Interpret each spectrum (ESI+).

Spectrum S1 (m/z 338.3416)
strong (>30%): 338.341 [precursor]
medium (5-30%): 69.070 [C5H9+] 81.070 [C6H9+] 83.085 [C6H11+] 95.086 [C7H11+] 97.101 [C7H13+] 100.076 [C5H10NO+] 109.101 [C8H13+] 114.091 [C6H12NO+] 121.101 [C9H13+] 303.304 [C22H39+ loss of H2O + NH3] 321.315 [C22H41O+ loss of NH3]
weak (<5%): 123.117 [C9H15+] 135.117 [C10H15+]
What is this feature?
[M+H]+ of C22H43NO. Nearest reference: FA 22:1 amide; the fit is partial. The chain is known only by its carbons and double bonds. Class: fatty acid amide. It comes off at 18.7 min.

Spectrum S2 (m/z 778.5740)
strong (>30%): 184.073
medium (5-30%): 196.073 [C6H15NO4P+]
weak (<5%): 98.096 124.999 778.570 [precursor]
What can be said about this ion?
Ion formula probably C45H81NO7P+. It comes off at 18.5 min.

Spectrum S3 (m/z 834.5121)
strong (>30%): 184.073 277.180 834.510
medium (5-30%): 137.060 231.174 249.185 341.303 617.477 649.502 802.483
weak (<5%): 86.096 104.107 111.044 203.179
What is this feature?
Unassigned. It comes off at 18.1 min.

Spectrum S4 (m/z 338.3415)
strong (>30%): 338.342 [precursor]
medium (5-30%): 69.070 [C5H9+] 83.086 [C6H11+] 95.086 [C7H11+] 97.101 [C7H13+] 114.091 [C6H12NO+] 303.305 321.315 [C22H41O+ loss of NH3]
weak (<5%): 109.101 [C8H13+] 135.117 [C10H15+] 149.133 184.169 212.201
Identity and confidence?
C22H43NO, [M+H]+: FA 22:1 amide or an isomer (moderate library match). Double-bond position and branching are not determined. Compound class: fatty acid amide. It comes off at 18.7 min.

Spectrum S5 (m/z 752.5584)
strong (>30%): 184.073 361.274 [C23H37O3+] 392.292 752.556 [precursor]
medium (5-30%): 81.069 [C6H9+] 95.085 [C7H11+] 107.085 [C8H11+] 119.085 [C9H11+] 129.055 [C6H9O3+] 133.101 [C10H13+] 203.179 [C15H23+] 294.316 307.299 [C21H39O+] 611.538 [C41H71O3+]
What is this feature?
The ion is C43H79NO7P+. Likely class: Glycerophospholipids. Confidence 1.00. It comes off at 18.5 min.

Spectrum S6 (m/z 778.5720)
strong (>30%): 184.073
medium (5-30%): 196.073 [C6H15NO4P+]
weak (<5%): 98.096 125.000 778.573 [precursor]
Best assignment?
Ion formula probably C45H81NO7P+. It comes off at 18.5 min.

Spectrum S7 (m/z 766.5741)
strong (>30%): 184.073
medium (5-30%): 86.096 [C5H12N+] 185.076 766.573 [precursor]
weak (<5%): 125.000 [C2H6O4P+]
What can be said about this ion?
[M+H]+ of PC O-36:5, C44H80NO7P (rule-based lipid annotation). It comes off at 18.5 min.

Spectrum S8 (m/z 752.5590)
strong (>30%): 184.073 361.273 [C23H37O3+] 392.292 752.557 [precursor]
medium (5-30%): 81.070 [C6H9+] 91.054 [C7H7+] 95.085 [C7H11+] 105.070 [C8H9+] 119.086 [C9H11+] 129.054 [C6H9O3+] 203.179 [C15H23+] 294.315 [C20H40N+] 307.300 611.538 [C41H71O3+]
What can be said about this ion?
The ion is C43H79NO7P+. Likely class: Glycerophospholipids. Confidence 1.00. It comes off at 18.2 min.

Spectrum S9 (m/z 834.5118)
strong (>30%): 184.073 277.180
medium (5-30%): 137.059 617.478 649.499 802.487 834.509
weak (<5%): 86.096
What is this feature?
Unassigned. It comes off at 18.0 min.

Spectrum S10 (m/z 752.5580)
strong (>30%): 184.073 361.273 [C23H37O3+] 392.292 752.557 [precursor]
medium (5-30%): 81.070 [C6H9+] 95.085 [C7H11+] 105.070 [C8H9+] 119.085 [C9H11+] 133.101 [C10H13+] 203.179 [C15H23+] 294.315 [C20H40N+] 307.299 [C21H39O+] 484.283 611.538 [C41H71O3+]
Identity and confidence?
The ion is C43H79NO7P+. Likely class: Glycerophospholipids. Confidence 1.00. It comes off at 18.7 min.

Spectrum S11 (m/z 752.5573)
strong (>30%): 184.073 361.274 392.292 752.557 [precursor]
medium (5-30%): 81.070 [C6H9+] 95.085 [C7H11+] 107.085 [C8H11+] 119.085 [C9H11+] 129.054 [C6H9O3+] 133.100 [C10H13+] 203.179 [C15H23+] 294.315 [C20H40N+] 307.299 [C21H39O+] 611.538 [C41H71O3+]
Best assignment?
The ion is C43H79NO7P+. Likely class: Glycerophospholipids. Confidence 1.00. It comes off at 18.0 min.

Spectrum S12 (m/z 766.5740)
strong (>30%): 184.073
medium (5-30%): 86.096 [C5H12N+] 124.999 [C2H6O4P+] 185.076 766.573 [precursor]
Which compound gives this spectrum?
ether phosphatidylcholine; PC O-36:5; C44H80NO7P; [M+H]+. Only the total of carbons and double bonds is known. It comes off at 18.2 min.

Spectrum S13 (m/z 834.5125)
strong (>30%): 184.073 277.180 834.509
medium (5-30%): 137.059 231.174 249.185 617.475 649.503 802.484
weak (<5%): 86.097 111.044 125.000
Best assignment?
No annotation. It comes off at 18.1 min.

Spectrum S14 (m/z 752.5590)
strong (>30%): 184.074 361.274 392.293 [C27H38NO+] 752.557 [precursor]
medium (5-30%): 81.070 [C6H9+] 93.070 [C7H9+] 105.070 [C8H9+] 119.085 [C9H11+] 121.101 [C9H13+] 133.101 [C10H13+] 203.180 [C15H23+] 294.316 307.300 611.539 [C41H71O3+]
Identity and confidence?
The ion is C43H79NO7P+. Likely class: Glycerophospholipids. Confidence 1.00. It comes off at 18.7 min.

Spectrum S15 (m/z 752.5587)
strong (>30%): 184.073 361.273 [C23H37O3+] 392.292 752.556 [precursor]
medium (5-30%): 81.069 [C6H9+] 95.085 [C7H11+] 105.069 [C8H9+] 119.085 [C9H11+] 129.055 [C6H9O3+] 203.179 [C15H23+] 294.315 [C20H40N+] 307.299 [C21H39O+] 484.282 [C25H43NO6P+] 611.538 [C41H71O3+]
Which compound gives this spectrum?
The ion is C43H79NO7P+. Likely class: Glycerophospholipids. Confidence 1.00. It comes off at 18.5 min.

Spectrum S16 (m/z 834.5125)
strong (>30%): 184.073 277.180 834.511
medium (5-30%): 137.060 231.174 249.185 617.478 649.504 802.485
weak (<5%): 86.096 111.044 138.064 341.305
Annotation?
No confident match or formula. It comes off at 18.1 min.

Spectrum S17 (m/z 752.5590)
strong (>30%): 184.073 361.273 [C23H37O3+] 392.292 752.556 [precursor]
medium (5-30%): 81.070 [C6H9+] 95.085 [C7H11+] 107.085 [C8H11+] 119.085 [C9H11+] 121.101 [C9H13+] 133.101 [C10H13+] 203.179 [C15H23+] 294.316 307.300 611.539 [C41H71O3+]
Best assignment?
The ion is C43H79NO7P+. Likely class: Glycerophospholipids. Confidence 1.00. It comes off at 18.2 min.

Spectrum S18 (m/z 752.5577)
strong (>30%): 184.073 361.273 [C23H37O3+] 392.292 752.557 [precursor]
medium (5-30%): 81.070 [C6H9+] 93.070 [C7H9+] 95.085 [C7H11+] 107.085 [C8H11+] 119.085 [C9H11+] 133.101 [C10H13+] 203.179 [C15H23+] 294.315 [C20H40N+] 307.298 [C21H39O+] 611.538 [C41H71O3+]
Identity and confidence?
The ion is C43H79NO7P+. Likely class: Glycerophospholipids. Confidence 1.00. It comes off at 18.4 min.

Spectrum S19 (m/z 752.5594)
strong (>30%): 184.073 361.273 [C23H37O3+] 392.291 752.556 [precursor]
medium (5-30%): 81.069 [C6H9+] 91.054 [C7H7+] 95.085 [C7H11+] 107.085 [C8H11+] 119.085 [C9H11+] 133.101 [C10H13+] 203.180 [C15H23+] 294.316 307.300 611.538 [C41H71O3+]
What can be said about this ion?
The ion is C43H79NO7P+. Likely class: Glycerophospholipids. Confidence 1.00. It comes off at 18.2 min.

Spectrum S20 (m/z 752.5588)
strong (>30%): 184.073 361.273 [C23H37O3+] 392.292 752.556 [precursor]
medium (5-30%): 81.070 [C6H9+] 91.054 [C7H7+] 95.085 [C7H11+] 107.086 [C8H11+] 119.085 [C9H11+] 203.179 [C15H23+] 294.316 307.299 [C21H39O+] 484.281 [C25H43NO6P+] 611.539 [C41H71O3+]
Best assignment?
The ion is C43H79NO7P+. Likely class: Glycerophospholipids. Confidence 1.00. It comes off at 18.0 min.

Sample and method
Sample origin: Orbicella faveolata
Acquired on: impact II
Preparation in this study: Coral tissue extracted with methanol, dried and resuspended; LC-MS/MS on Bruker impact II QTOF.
Setting: ECA
Material: coral tissue extract
Time: Summer
Dataset: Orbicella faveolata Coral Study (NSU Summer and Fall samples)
